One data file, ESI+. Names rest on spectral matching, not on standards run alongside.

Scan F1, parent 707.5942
Small peaks (≤ 10 %): 121.101 [C9H13+] 135.116 [C10H15+] 266.256 308.295 336.289 | Mid-size peaks (10–50 %): 247.242 [C18H31+] 265.253 [C18H33O+] 355.304 | Big peaks (> 50 %): 90.055 [C3H8NO2+] 354.301 [C24H38N2+•]
Best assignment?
Composition C42H79N2O6+; not identified further. Likely class: Carboxylic acids and derivatives. Eluted at 506 s.

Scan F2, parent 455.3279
Small peaks (≤ 10 %): 111.116 [C8H15+] 130.065 [C9H8N+] 132.080 [C9H10N+] 160.095 | Mid-size peaks (10–50 %): 91.054 [C7H7+] 146.060 [C9H8NO+] 159.092 [C10H11N2+] 189.074 205.097 [C11H13N2O2+] | Big peaks (> 50 %): 188.070 [C11H10NO2+]
Identity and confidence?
Composition C28H43N2O3+; not identified further. Likely class: Carboxylic acids and derivatives. Eluted at 509 s.

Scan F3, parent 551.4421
Mid-size peaks (10–50 %): 116.071 [C5H10NO2+] 133.097 [C5H13N2O2+] 269.186 [C14H25N2O3+] 270.173 287.198 334.310 [C22H40NO+] 398.346 551.444 [C32H59N2O5+ (precursor)] | Big peaks (> 50 %): 115.087 [C5H11N2O+] 397.343 [C23H45N2O3+]
Identity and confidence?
Ion C32H59N2O5+, likely [M+H]+ of C32H58N2O5; structure open. Eluted at 511 s.

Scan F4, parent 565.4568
Mid-size peaks (10–50 %): 129.102 [C6H13N2O+] 130.086 [C6H12NO2+] 147.112 [C6H15N2O2+] 239.184 283.200 [C15H27N2O3+] 302.217 411.358 [C24H47N2O3+] | Big peaks (> 50 %): 84.081 [C5H10N+] 238.180 [C14H24NO2+] 301.212 [C15H29N2O4+]
Best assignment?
Ion C33H61N2O5+, likely [M+H]+ of C33H60N2O5; structure open. Likely class: Carboxylic acids and derivatives. Eluted at 513 s.

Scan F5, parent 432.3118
Small peaks (≤ 10 %): 123.042 152.041 430.338 | Mid-size peaks (10–50 %): 150.054 [C8H8NO2+] 168.065 [C8H10NO3+] 366.302 429.364 430.368 | Big peaks (> 50 %): 139.039 [C7H7O3+] 151.039 [C8H7O3+]
Identity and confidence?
Composition C26H42NO4+; not identified further. Eluted at 516 s.

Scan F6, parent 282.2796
Mid-size peaks (10–50 %): 149.133 [C11H17+] 240.267 [C16H34N+ (loss of C2H2O)] | Big peaks (> 50 %): 83.085 [C6H11+] 93.069 [C7H9+] 95.085 [C7H11+] 97.101 [C7H13+] 100.075 [C5H10NO+] 121.101 [C9H13+] 135.117 [C10H15+] 282.280 [C18H36NO+ (precursor)]
Identity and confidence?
C18H35NO, [M+H]+: FA 18:1 amide or an isomer (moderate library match). Belongs to fatty acid amide. Eluted at 520 s.

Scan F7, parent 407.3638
Small peaks (≤ 10 %): 125.106 [C7H13N2+] 127.095 144.120 322.310 336.327 407.365 [C25H47N2O2+ (precursor)] | Mid-size peaks (10–50 %): 98.059 [C5H8NO+] 143.118 [C7H15N2O+] | Big peaks (> 50 %): 126.091 [C7H12NO+]
What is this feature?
Composition C25H47N2O2+; not identified further. Eluted at 521 s.

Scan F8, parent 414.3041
Small peaks (≤ 10 %): 95.085 [C7H11+] 102.055 [C4H8NO2+] 151.061 320.296 [C21H38NO+ (loss of C2H6O2S)] 367.305 | Mid-size peaks (10–50 %): 120.080 [C8H10N+] 366.301 [C22H40NO3+ (loss of CH4S)] | Big peaks (> 50 %): 104.052 [C4H10NS+] 133.032 [C5H9O2S+] 150.058 [C5H12NO2S+]
What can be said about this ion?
FA 18:1 amide of methionine, C23H43NO3S, [M+H]+ (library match). (N-acyl amide). Eluted at 521 s.

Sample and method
Mass spectrometer: maXis
Preparation in this study: Fatty acids chemically coupled to amines; crude mixtures analysed by LC-MS/MS on a Bruker maXis Q-ToF in positive mode, Kinetex polar C18 column, water/acetonitrile with 0.1% formic acid gradient.
Material: synthetic N-acyl amide mixture from C18:1 fatty acid
Method: LC-MS/MS positive mode, maXis Q-ToF
Run type: standard
Project: Synthetic mixtures of acyl amides
